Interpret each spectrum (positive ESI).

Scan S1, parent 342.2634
mz[55.0545]=8.91 C4H7+, mz[57.0701]=3.86, mz[67.0542]=5.65 C5H7+, mz[69.0335]=2.93, mz[69.0699]=10.26 C5H9+, mz[71.0491]=58.15 C4H7O+, mz[71.0854]=3.37, mz[81.0698]=8.58 C6H9+, mz[83.0854]=10.78 C6H11+, mz[86.0599]=5.75 C4H8NO+, mz[93.0700]=3.04, mz[95.0854]=8.83 C7H11+, mz[97.1011]=7.82 C7H13+, mz[98.0600]=4.17 C5H8NO+, mz[102.0547]=5.39 C4H8NO2+, mz[107.0852]=3.33, mz[109.1010]=11.66 C8H13+, mz[116.0705]=2.81, mz[116.1070]=2.52, mz[123.1165]=3.63, mz[145.1010]=2.85, mz[147.1163]=3.45, mz[154.0863]=2.90, mz[163.0750]=2.48, mz[172.0966]=4.62 C8H14NO3+, mz[180.1742]=6.37 C12H22N+, mz[186.1128]=2.84, mz[200.0918]=4.88 C9H14NO4+, mz[222.1846]=3.33, mz[250.2162]=4.86 C16H28NO+ loss of C3H8O3, mz[254.2111]=20.37 C15H28NO2+ loss of C4H8O2, mz[292.2263]=3.43, mz[306.2424]=17.63 C19H32NO2+ loss of 2 H2O, mz[323.2578]=3.51, mz[324.2526]=100.00 C19H34NO3+ loss of H2O, mz[325.2549]=12.46
Assignment: Ion formula C19H36NO4+; adduct and structure open. Elutes at 7.1 min.

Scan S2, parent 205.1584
mz[81.0698]=6.46 C6H9+, mz[83.0854]=3.13 C6H11+, mz[85.0647]=2.73 C5H9O+, mz[91.0541]=11.79 C7H7+, mz[93.0697]=3.27 C7H9+, mz[95.0490]=3.01 C6H7O+, mz[95.0854]=10.74 C7H11+, mz[99.0803]=6.82 C6H11O+, mz[105.0697]=22.96 C8H9+, mz[107.0854]=5.51 C8H11+ loss of C6H10O, mz[109.0646]=12.63 C7H9O+ loss of C7H12, mz[109.1010]=6.16 C8H13+ loss of C6H8O, mz[111.0803]=3.10 C7H11O+ loss of C7H10, mz[119.0854]=15.08 C9H11+ loss of C5H10O, mz[121.1009]=6.71 C9H13+ loss of C5H8O, mz[123.0803]=3.05 C8H11O+ loss of C6H10, mz[125.0960]=2.57 C8H13O+ loss of C6H8, mz[131.0853]=5.48 C10H11+ loss of C4H10O, mz[133.1009]=4.53 C10H13+ loss of C4H8O, mz[135.0804]=2.43 C9H11O+ loss of C5H10, mz[135.1165]=2.76 C10H15+ loss of C4H6O, mz[145.0646]=3.94, mz[145.1010]=28.03 C11H13+ loss of C3H8O, mz[147.1166]=23.97 C11H15+ loss of C3H6O, mz[149.0231]=14.89, mz[149.0958]=6.77 C10H13O+ loss of C4H8, mz[159.0804]=3.37, mz[159.1166]=7.48 C12H15+ loss of C2H6O, mz[161.1322]=18.74 C12H17+ loss of C2H4O, mz[163.1114]=7.39 C11H15O+ loss of C3H6, mz[163.1478]=13.09 C12H19+ loss of C2H2O, mz[187.0751]=5.75, mz[187.1479]=34.23 C14H19+ loss of H2O, mz[188.0341]=10.13, mz[188.1512]=3.20, mz[205.1584]=100.00 precursor
Assignment: Ion formula C14H21O+; adduct and structure open. Elutes at 6.9 min.

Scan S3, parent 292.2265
mz[55.0544]=2.11, mz[67.0542]=2.40, mz[69.0334]=1.68, mz[69.0699]=3.18, mz[81.0698]=5.40 C6H9+, mz[83.0853]=4.82 C6H11+, mz[86.0599]=1.58, mz[93.0698]=3.08, mz[95.0854]=4.63 C7H11+, mz[97.0646]=2.10, mz[97.1010]=2.49, mz[98.0599]=1.82, mz[107.0854]=3.20, mz[109.1009]=1.62, mz[111.0803]=1.57, mz[112.0755]=18.84 C6H10NO+, mz[121.1009]=3.58 C9H13+, mz[124.0755]=2.03, mz[136.0755]=3.79 C8H10NO+, mz[138.0547]=84.72 C7H8NO2+, mz[139.0581]=3.22, mz[150.0910]=2.43, mz[163.1478]=5.08 C12H19+, mz[166.0860]=2.53, mz[201.0905]=3.14, mz[211.0756]=1.69, mz[213.0907]=2.35, mz[229.0854]=11.13, mz[231.1011]=2.36, mz[239.0696]=3.37, mz[246.2211]=3.69 C17H28N+ loss of CH2O2, mz[248.2371]=2.73, mz[257.0803]=46.56, mz[274.2159]=6.03 C18H28NO+ loss of H2O, mz[275.0909]=16.81, mz[292.2264]=100.00 precursor
Assignment: Ion formula C18H30NO2+; adduct and structure open. Elutes at 7.6 min.

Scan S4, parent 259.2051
mz[81.0698]=4.81 C6H9+, mz[95.0854]=15.91 C7H11+, mz[105.0697]=3.66 C8H9+, mz[107.0854]=5.83 C8H11+, mz[109.0647]=3.58 C7H9O+, mz[109.1010]=7.17 C8H13+, mz[113.0959]=12.67 C7H13O+, mz[119.0853]=6.93 C9H11+, mz[121.1010]=5.95 C9H13+, mz[123.1166]=7.14 C9H15+, mz[129.0543]=2.79, mz[133.1010]=3.77 C10H13+, mz[135.1167]=3.62 C10H15+, mz[137.0957]=2.89 C9H13O+, mz[145.1009]=9.22 C11H13+, mz[147.1167]=5.43 C11H15+, mz[149.1322]=3.30 C11H17+, mz[157.1009]=3.26 C12H13+, mz[159.1166]=6.12 C12H15+, mz[161.1322]=5.02 C12H17+ loss of C6H10O, mz[163.1114]=14.11 C11H15O+ loss of C7H12, mz[163.1478]=4.17 C12H19+ loss of C6H8O, mz[171.1165]=15.06 C13H15+ loss of C5H12O, mz[173.1322]=4.34 C13H17+ loss of C5H10O, mz[177.1271]=3.23 C12H17O+ loss of C6H10, mz[185.1320]=7.12 C14H17+ loss of C4H10O, mz[187.1479]=14.49 C14H19+ loss of C4H8O, mz[189.1272]=3.61 C13H17O+ loss of C5H10, mz[199.1478]=4.10 C15H19+ loss of C3H8O, mz[201.1635]=4.35 C15H21+ loss of C3H6O, mz[203.1428]=4.98 C14H19O+ loss of C4H8, mz[215.1791]=4.97 C16H23+ loss of C2H4O, mz[217.1946]=3.34 C16H25+ loss of C2H2O, mz[241.1946]=34.20 C18H25+ loss of H2O, mz[242.1982]=4.57, mz[259.2052]=100.00 precursor
Assignment: Ion formula C18H27O+; adduct and structure open. Elutes at 6.8 min.

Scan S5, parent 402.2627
mz[95.0853]=4.96 C7H11+, mz[105.0697]=3.81, mz[107.0854]=2.43, mz[109.0646]=2.91, mz[119.0853]=7.87 C9H11+, mz[133.1008]=3.17, mz[139.0749]=2.26, mz[145.1008]=5.87 C11H13+, mz[147.1165]=6.77 C11H15+, mz[149.0958]=2.22, mz[159.1164]=2.10, mz[161.1322]=5.52 C12H17+, mz[163.1476]=2.05, mz[170.1171]=100.00 C9H16NO2+, mz[171.1205]=5.96, mz[173.1320]=3.40, mz[182.1172]=4.16 C10H16NO2+, mz[186.1122]=2.91, mz[187.1478]=13.85 C14H19+, mz[189.1634]=11.38 C14H21+, mz[196.0963]=2.96, mz[196.1329]=16.89 C11H18NO2+, mz[200.0914]=3.75, mz[205.1583]=40.82 C14H21O+, mz[206.1617]=3.92, mz[214.1069]=19.45 C10H16NO4+, mz[215.1423]=3.42, mz[233.1532]=6.35 C15H21O2+, mz[322.2519]=2.53, mz[342.2417]=4.57 C22H32NO2+ loss of C2H4O2, mz[356.2575]=12.61 C23H34NO2+ loss of CH2O2, mz[357.2612]=2.07, mz[366.2415]=9.57 C24H32NO2+ loss of 2 H2O, mz[384.2521]=19.21 C24H34NO3+ loss of H2O, mz[385.2554]=3.38, mz[402.2627]=70.95 precursor
Assignment: Likely formula C24H35NO4 ([M+H]+, ion C24H36NO4+). Elutes at 7.7 min.

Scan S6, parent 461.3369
mz[57.0701]=15.43 C4H9+, mz[69.0699]=13.82 C5H9+, mz[71.0855]=24.44 C5H11+, mz[83.0854]=7.35 C6H11+, mz[85.1011]=13.87 C6H13+, mz[89.0595]=9.92, mz[91.0541]=7.82 C7H7+, mz[95.0854]=8.06 C7H11+, mz[105.0698]=15.95 C8H9+, mz[119.0854]=12.35 C9H11+, mz[121.0645]=14.72 C8H9O+, mz[135.0803]=10.58 C9H11O+, mz[145.0968]=20.69 C6H13N2O2+, mz[147.1168]=8.09 C11H15+, mz[149.0958]=22.68 C10H13O+, mz[161.1322]=52.05 C12H17+, mz[163.1115]=11.22 C11H15O+, mz[168.1016]=8.61 C9H14NO2+, mz[170.1172]=17.97 C9H16NO2+, mz[177.1269]=7.15 C12H17O+, mz[189.1273]=10.50 C13H17O+, mz[214.1070]=78.42 C10H16NO4+, mz[222.0735]=27.88, mz[243.1740]=10.96 C17H23O+, mz[261.1842]=20.90 C17H25O2+, mz[275.2367]=15.43 C19H31O+, mz[276.2316]=26.37 C18H30NO+, mz[288.2318]=12.04 C19H30NO+, mz[317.2471]=15.47 C21H33O2+, mz[372.2159]=11.98, mz[410.2680]=9.74, mz[416.2788]=100.00 C25H38NO4+ loss of C2H7N, mz[417.2824]=12.44, mz[420.2498]=23.38, mz[443.3228]=17.38, mz[444.2734]=15.49
Assignment: Tentative composition C27H45N2O4+. Elutes at 7.0 min.

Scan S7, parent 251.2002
mz[57.0701]=5.27 C4H9+, mz[59.0493]=4.43 C3H7O+, mz[67.0542]=5.26 C5H7+, mz[69.0698]=8.12 C5H9+, mz[81.0698]=16.06 C6H9+, mz[83.0854]=6.57 C6H11+, mz[93.0698]=8.96 C7H9+, mz[95.0854]=29.54 C7H11+, mz[97.1010]=7.14 C7H13+, mz[107.0853]=11.53 C8H11+, mz[109.1009]=21.94 C8H13+, mz[119.0853]=4.91 C9H11+, mz[121.1010]=12.10 C9H13+, mz[123.1167]=9.51 C9H15+, mz[133.1008]=4.14 C10H13+, mz[135.1166]=16.82 C10H15+, mz[137.1322]=7.84 C10H17+, mz[139.0389]=5.28, mz[139.0750]=10.51 C8H11O2+, mz[141.0542]=4.35, mz[149.1322]=4.43 C11H17+, mz[153.0906]=6.99 C9H13O2+ loss of C7H14, mz[167.1062]=4.84 C10H15O2+ loss of C6H12, mz[169.1590]=4.28, mz[177.1268]=5.28 C12H17O+ loss of C4H10O, mz[181.1214]=5.36 C11H17O2+ loss of C5H10, mz[189.1637]=5.93 C14H21+ loss of C2H6O2, mz[191.0699]=10.95, mz[191.1791]=100.00 C14H23+ loss of C2H4O2, mz[192.1823]=7.10, mz[195.1370]=7.89 C12H19O2+ loss of C4H8, mz[205.0851]=5.54, mz[215.1790]=10.64 C16H23+ loss of 2 H2O, mz[233.0805]=4.84, mz[233.1895]=28.59 C16H25O+ loss of H2O, mz[251.2001]=45.46 precursor
Assignment: C16H26O2, seen as [M+H]+. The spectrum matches Sclareolide, CC1(C)CCCC2(C)C1CCC1(C)OC(=O)CC12 (MSI level 2). Stereochemistry is not determined. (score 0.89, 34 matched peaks). Elutes at 7.0 min.

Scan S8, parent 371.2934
mz[81.0697]=55.62 C6H9+, mz[93.0697]=23.27 C7H9+, mz[95.0854]=66.31 C7H11+, mz[97.1010]=12.51 C7H13+, mz[105.0696]=14.62 C8H9+, mz[107.0853]=47.68 C8H11+, mz[109.1010]=47.00 C8H13+, mz[119.0853]=20.69 C9H11+, mz[121.1009]=49.61 C9H13+, mz[123.1166]=40.26 C9H15+, mz[133.1009]=36.79 C10H13+, mz[135.1165]=44.04 C10H15+, mz[145.1009]=11.82 C11H13+, mz[147.1165]=42.24 C11H15+, mz[149.1322]=51.27 C11H17+, mz[159.1165]=20.18 C12H15+, mz[161.1321]=29.10 C12H17+, mz[163.1477]=36.30 C12H19+, mz[173.1321]=22.73 C13H17+, mz[175.1478]=19.38 C13H19+, mz[177.1634]=11.83 C13H21+, mz[187.1478]=31.35 C14H19+, mz[189.1634]=28.03 C14H21+, mz[201.1634]=19.57 C15H21+, mz[203.1790]=25.29 C15H23+, mz[207.1375]=15.80 C13H19O2+, mz[215.1790]=15.03 C16H23+, mz[217.1946]=19.42 C16H25+, mz[221.1532]=13.79 C14H21O2+, mz[247.1688]=15.14 C16H23O2+, mz[261.1843]=28.22 C17H25O2+, mz[275.1999]=15.84 C18H27O2+ loss of C7H12, mz[289.2156]=16.39 C19H29O2+ loss of C6H10, mz[297.2569]=52.20 C22H33+ loss of C3H6O2, mz[353.2829]=17.64 C25H37O+ loss of H2O, mz[371.2935]=100.00 precursor
Assignment: Ion formula C25H39O2+; adduct and structure open. Elutes at 7.4 min.

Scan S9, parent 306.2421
mz[93.0697]=3.62, mz[95.0854]=1.43, mz[113.0595]=1.10, mz[146.0958]=2.21, mz[152.1430]=1.18, mz[154.1587]=6.84 C10H20N+, mz[174.1273]=1.50, mz[175.1349]=1.45, mz[176.1430]=2.29, mz[204.1740]=1.72, mz[244.2056]=3.63, mz[246.2210]=100.00 C17H28N+ loss of C2H4O2, mz[247.2243]=10.51, mz[274.2159]=14.64 C18H28NO+ loss of CH4O, mz[275.2195]=2.00
Assignment: Ion formula C19H32NO2+; adduct and structure open. Elutes at 7.2 min.

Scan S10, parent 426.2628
mz[57.0701]=4.88 C4H9+, mz[69.0699]=15.88 C5H9+, mz[71.0491]=4.42 C4H7O+, mz[81.0698]=7.18 C6H9+, mz[83.0854]=7.24 C6H11+, mz[95.0854]=11.11 C7H11+, mz[107.0854]=5.02 C8H11+, mz[109.1010]=6.56 C8H13+, mz[119.0854]=4.75 C9H11+, mz[123.1166]=5.80 C9H15+, mz[135.1166]=3.70, mz[157.1008]=31.18 C12H13+, mz[159.1165]=4.97 C12H15+, mz[170.1172]=19.78 C9H16NO2+, mz[171.1172]=3.45, mz[173.0958]=11.66 C12H13O+, mz[182.1175]=3.66, mz[196.0962]=7.54 C10H14NO3+, mz[213.1272]=3.60, mz[213.1632]=3.90, mz[214.1069]=100.00 C10H16NO4+, mz[215.1102]=6.56, mz[229.1583]=6.34 C16H21O+, mz[239.1427]=4.64 C17H19O+, mz[241.1581]=5.56 C17H21O+, mz[243.1377]=3.99, mz[325.1765]=15.04, mz[336.1949]=14.18 C22H26NO2+ loss of C4H10O2, mz[349.2520]=5.54 C25H33O+ loss of CH3NO3, mz[354.2054]=18.52 C22H28NO3+ loss of C4H8O, mz[367.2621]=6.99 C25H35O2+ loss of CHNO2, mz[390.2417]=7.29 C26H32NO2+ loss of 2 H2O, mz[408.2520]=18.29 C26H34NO3+ loss of H2O, mz[409.2581]=3.33, mz[409.3097]=3.53, mz[426.2622]=17.82 precursor
Assignment: Ion formula C26H36NO4+; adduct and structure open. Elutes at 6.9 min.

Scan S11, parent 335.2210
mz[91.0540]=11.69 C7H7+, mz[95.0854]=13.29 C7H11+, mz[105.0697]=27.83 C8H9+, mz[107.0853]=13.76 C8H11+, mz[109.0646]=10.42 C7H9O+, mz[109.1010]=15.37 C8H13+, mz[119.0853]=23.69 C9H11+, mz[121.1009]=10.03 C9H13+, mz[145.1009]=20.39 C11H13+, mz[147.1165]=20.18 C11H15+, mz[155.0853]=14.39 C12H11+, mz[159.1165]=12.18 C12H15+, mz[161.0959]=10.00 C11H13O+, mz[161.1322]=100.00 C12H17+, mz[163.1478]=31.45 C12H19+, mz[169.1008]=43.02 C13H13+, mz[171.1164]=14.12 C13H15+, mz[173.1322]=14.04 C13H17+, mz[185.1321]=13.40 C14H17+, mz[187.1114]=18.41 C13H15O+, mz[189.1271]=30.64 C13H17O+, mz[203.1427]=13.28 C14H19O+, mz[215.1790]=31.47 C16H23+, mz[225.1637]=25.83 C17H21+, mz[229.1946]=22.56 C17H25+, mz[231.1377]=9.76 C15H19O2+, mz[239.1790]=46.29 C18H23+ loss of C2H8O4, mz[243.1739]=98.63 C17H23O+ loss of C3H8O3, mz[257.1895]=40.11 C18H25O+ loss of C2H6O3, mz[261.1844]=58.84 C17H25O2+ loss of C3H6O2, mz[285.1843]=37.01 C19H25O2+ loss of CH6O2, mz[299.1999]=13.61 C20H27O2+ loss of 2 H2O, mz[303.1948]=17.98 C19H27O3+ loss of CH4O, mz[317.2103]=84.08 C20H29O3+ loss of H2O, mz[318.2138]=10.66, mz[335.2211]=15.22 precursor
Assignment: Ion formula C20H31O4+; adduct and structure open. Elutes at 6.8 min.

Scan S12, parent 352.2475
mz[95.0853]=13.23 C7H11+, mz[105.0697]=22.05 C8H9+, mz[107.0853]=13.51 C8H11+, mz[109.1010]=14.07 C8H13+, mz[119.0853]=20.64 C9H11+, mz[121.1012]=8.34 C9H13+, mz[145.1009]=17.07 C11H13+, mz[147.1166]=17.44 C11H15+, mz[155.0851]=12.02 C12H11+, mz[159.1165]=10.80 C12H15+, mz[161.1321]=83.01 C12H17+, mz[163.1478]=18.92 C12H19+, mz[169.1008]=41.92 C13H13+, mz[171.1166]=11.74 C13H15+, mz[173.1321]=13.27 C13H17+, mz[185.1322]=10.99 C14H17+, mz[187.1116]=13.88 C13H15O+, mz[189.1272]=31.42 C13H17O+, mz[203.1428]=12.52 C14H19O+, mz[215.1791]=29.30 C16H23+, mz[217.1948]=9.44 C16H25+, mz[221.1166]=9.05 C13H17O3+, mz[225.1635]=28.22 C17H21+, mz[229.1943]=16.27 C17H25+, mz[239.1790]=46.02 C18H23+, mz[243.1739]=100.00 C17H23O+, mz[244.1773]=11.07, mz[257.1895]=36.21 C18H25O+ loss of C2H9NO3, mz[261.1845]=59.72 C17H25O2+ loss of C3H9NO2, mz[273.1846]=8.40 C18H25O2+ loss of C2H9NO2, mz[285.1845]=32.54 C19H25O2+ loss of CH9NO2, mz[299.2000]=14.70 C20H27O2+ loss of 2 H2O + NH3, mz[303.1950]=20.53 C19H27O3+ loss of CH7NO, mz[317.2104]=85.06 C20H29O3+ loss of H2O + NH3, mz[318.2140]=8.86, mz[335.2211]=23.17 C20H31O4+ loss of NH3
Assignment: Likely formula C20H30O4 ([M+NH4]+, ion C20H34NO4+). Elutes at 6.9 min.

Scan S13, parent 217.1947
mz[55.0544]=2.50, mz[57.0701]=1.23, mz[67.0543]=4.75 C5H7+, mz[69.0699]=6.67 C5H9+, mz[79.0540]=1.30, mz[81.0698]=7.09 C6H9+, mz[83.0854]=3.61 C6H11+, mz[91.0541]=3.03 C7H7+, mz[93.0697]=9.80 C7H9+, mz[95.0854]=21.86 C7H11+, mz[97.1011]=3.22 C7H13+, mz[105.0697]=11.58 C8H9+, mz[107.0854]=22.30 C8H11+, mz[109.1010]=43.02 C8H13+, mz[110.1043]=1.41, mz[111.1167]=1.06, mz[119.0854]=16.58 C9H11+ loss of C7H14, mz[121.1010]=67.24 C9H13+ loss of C7H12, mz[122.1043]=3.01, mz[123.1166]=14.56 C9H15+ loss of C7H10, mz[133.1010]=8.11 C10H13+ loss of C6H12, mz[135.1166]=4.39 C10H15+ loss of C6H10, mz[137.1325]=1.46, mz[145.1007]=0.92, mz[146.1045]=1.04, mz[147.1165]=31.93 C11H15+ loss of C5H10, mz[148.1197]=1.63, mz[149.1323]=1.05, mz[159.1168]=1.08, mz[160.1198]=0.92, mz[161.1322]=65.43 C12H17+ loss of C4H8, mz[162.1355]=3.88, mz[174.1354]=0.90, mz[175.1480]=7.94 C13H19+ loss of C3H6, mz[189.1636]=3.05 C14H21+ loss of C2H4, mz[217.1947]=100.00 precursor
Assignment: Ion formula C16H25+; adduct and structure open. Elutes at 6.8 min.

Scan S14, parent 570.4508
mz[70.0651]=11.27 C4H8N+, mz[89.0595]=1.55, mz[142.0860]=1.69, mz[200.1642]=6.04 C11H22NO2+, mz[234.2208]=2.39, mz[294.2420]=100.00 C18H32NO2+, mz[295.2453]=9.42, mz[510.4297]=4.13 C34H56NO2+ loss of C2H4O2, mz[570.4510]=26.81 precursor
Assignment: Tentative composition C36H60NO4+. This ion alone may not settle the call. Elutes at 7.6 min.

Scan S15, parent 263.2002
mz[55.0544]=4.12 C4H7+, mz[57.0700]=3.39, mz[67.0542]=19.30 C5H7+, mz[69.0699]=5.76 C5H9+, mz[79.0540]=3.39, mz[81.0697]=26.37 C6H9+, mz[83.0853]=5.96 C6H11+, mz[91.0540]=4.56 C7H7+, mz[93.0697]=9.85 C7H9+, mz[95.0854]=48.41 C7H11+, mz[97.1011]=3.05, mz[105.0697]=8.81 C8H9+, mz[107.0853]=16.64 C8H11+, mz[109.1010]=100.00 C8H13+, mz[110.1043]=4.63, mz[119.0854]=11.44 C9H11+, mz[121.1008]=16.81 C9H13+, mz[123.0804]=2.53, mz[123.1165]=15.34 C9H15+, mz[133.1009]=8.83 C10H13+, mz[135.1166]=9.22 C10H15+, mz[137.1324]=3.29, mz[145.1011]=2.84, mz[147.1165]=20.52 C11H15+, mz[149.1322]=9.04 C11H17+, mz[161.1321]=13.67 C12H17+, mz[162.1356]=8.14, mz[163.1481]=8.92 C12H19+, mz[175.1478]=4.01 C13H19+ loss of C4H8O2, mz[193.1225]=4.26 C12H17O2+ loss of C5H10, mz[203.1791]=3.81, mz[207.1368]=3.07, mz[217.1945]=28.08 C16H25+ loss of CH2O2, mz[245.1896]=8.87 C17H25O+ loss of H2O, mz[245.2259]=10.05, mz[263.2007]=17.76 precursor
Assignment: Ion formula C17H27O2+; adduct and structure open. Elutes at 7.2 min.

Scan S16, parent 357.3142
mz[67.0542]=11.10 C5H7+, mz[69.0698]=14.11 C5H9+, mz[81.0697]=57.57 C6H9+, mz[83.0853]=9.42 C6H11+, mz[93.0697]=19.78 C7H9+, mz[95.0853]=73.00 C7H11+, mz[97.1010]=12.96 C7H13+, mz[105.0696]=14.09 C8H9+, mz[107.0853]=36.40 C8H11+, mz[109.1009]=53.12 C8H13+, mz[119.0853]=17.75 C9H11+, mz[121.1009]=35.28 C9H13+, mz[123.1165]=37.16 C9H15+, mz[133.1009]=16.87 C10H13+, mz[135.1165]=38.82 C10H15+, mz[137.1322]=10.16 C10H17+, mz[139.1114]=13.53 C9H15O+, mz[145.1008]=10.56 C11H13+, mz[147.1164]=21.53 C11H15+, mz[149.1321]=40.21 C11H17+, mz[159.1164]=12.12 C12H15+, mz[161.1321]=21.57 C12H17+, mz[163.1477]=27.08 C12H19+, mz[165.1270]=14.50 C11H17O+, mz[173.1320]=9.76 C13H17+, mz[175.1478]=17.52 C13H19+, mz[177.1633]=12.29 C13H21+, mz[189.1634]=26.49 C14H21+, mz[203.1790]=21.69 C15H23+, mz[214.1068]=18.81, mz[217.1945]=19.29 C16H25+, mz[229.1945]=12.74 C17H25+, mz[299.2725]=17.68 C22H35+ loss of C3H6O, mz[339.3038]=19.43 C25H39+ loss of H2O, mz[340.2258]=10.99, mz[357.3141]=100.00 precursor
Assignment: Ion formula C25H41O+; adduct and structure open. Elutes at 7.6 min.

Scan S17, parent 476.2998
mz[57.0702]=5.44 C4H9+, mz[69.0699]=15.86 C5H9+, mz[73.0647]=6.85 C4H9O+, mz[81.0698]=6.85 C6H9+, mz[83.0855]=5.26 C6H11+, mz[87.0439]=6.45 C4H7O2+, mz[91.0541]=11.44 C7H7+, mz[93.0695]=5.11 C7H9+, mz[95.0852]=8.15 C7H11+, mz[105.0697]=28.98 C8H9+, mz[119.0855]=17.10 C9H11+, mz[128.0340]=29.74 C5H6NO3+, mz[145.1010]=6.70 C11H13+, mz[149.1322]=13.10 C11H17+, mz[159.1166]=6.80 C12H15+, mz[161.1322]=100.00 C12H17+, mz[162.1356]=7.70, mz[170.1173]=8.80 C9H16NO2+, mz[173.1323]=14.79 C13H17+, mz[184.0966]=81.54 C9H14NO3+, mz[187.1116]=8.57 C13H15O+, mz[189.1271]=18.91 C13H17O+, mz[214.1070]=27.86 C10H16NO4+, mz[215.1790]=10.08 C16H23+, mz[236.0888]=17.50, mz[243.1740]=13.06 C17H23O+, mz[261.1845]=28.76 C17H25O2+, mz[315.2313]=33.72 C21H31O2+, mz[340.2265]=10.10 C22H30NO2+, mz[358.2374]=22.96 C22H32NO3+, mz[359.2410]=8.37, mz[426.2635]=6.32 C26H36NO4+ loss of CH6O2, mz[430.2938]=6.08 C26H40NO4+ loss of CH2O2, mz[434.2655]=41.60 C25H38O6+•, mz[435.2690]=23.56, mz[444.2733]=18.13 C26H38NO5+ loss of CH4O
Assignment: Ion formula C27H42NO6+; adduct and structure open. Elutes at 7.9 min.

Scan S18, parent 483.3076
mz[57.0700]=4.20 C4H9+, mz[69.0698]=1.79 C5H9+, mz[71.0855]=3.62 C5H11+, mz[81.0696]=1.07, mz[85.1010]=2.47 C6H13+, mz[89.0595]=10.64, mz[95.0853]=0.87, mz[100.1118]=1.02, mz[133.0856]=5.51, mz[138.0911]=0.81, mz[177.1117]=1.57, mz[214.1064]=1.55, mz[236.0890]=0.77, mz[283.1742]=2.44, mz[294.1695]=1.05, mz[313.1774]=2.16 C18H26NaO3+, mz[339.1566]=0.78, mz[340.3212]=0.87, mz[357.1662]=35.40 C19H26NaO5+, mz[412.1750]=0.65, mz[421.3081]=1.12, mz[423.2845]=1.60 C26H40NaO3+ loss of C2H4O2, mz[450.2602]=1.47, mz[451.2653]=0.83, mz[465.3782]=2.08, mz[466.2547]=0.87, mz[466.3846]=0.78, mz[483.3077]=100.00 precursor
Assignment: Ion formula C28H44NaO5+; adduct and structure open. This ion alone may not settle the call. Elutes at 7.5 min.

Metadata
Organism: Alternaria
Mass spectrometer: Q Exactive
Run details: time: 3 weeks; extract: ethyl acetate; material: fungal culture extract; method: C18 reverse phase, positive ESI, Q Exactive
Title: Chemical and Genetic Fungal Diversity
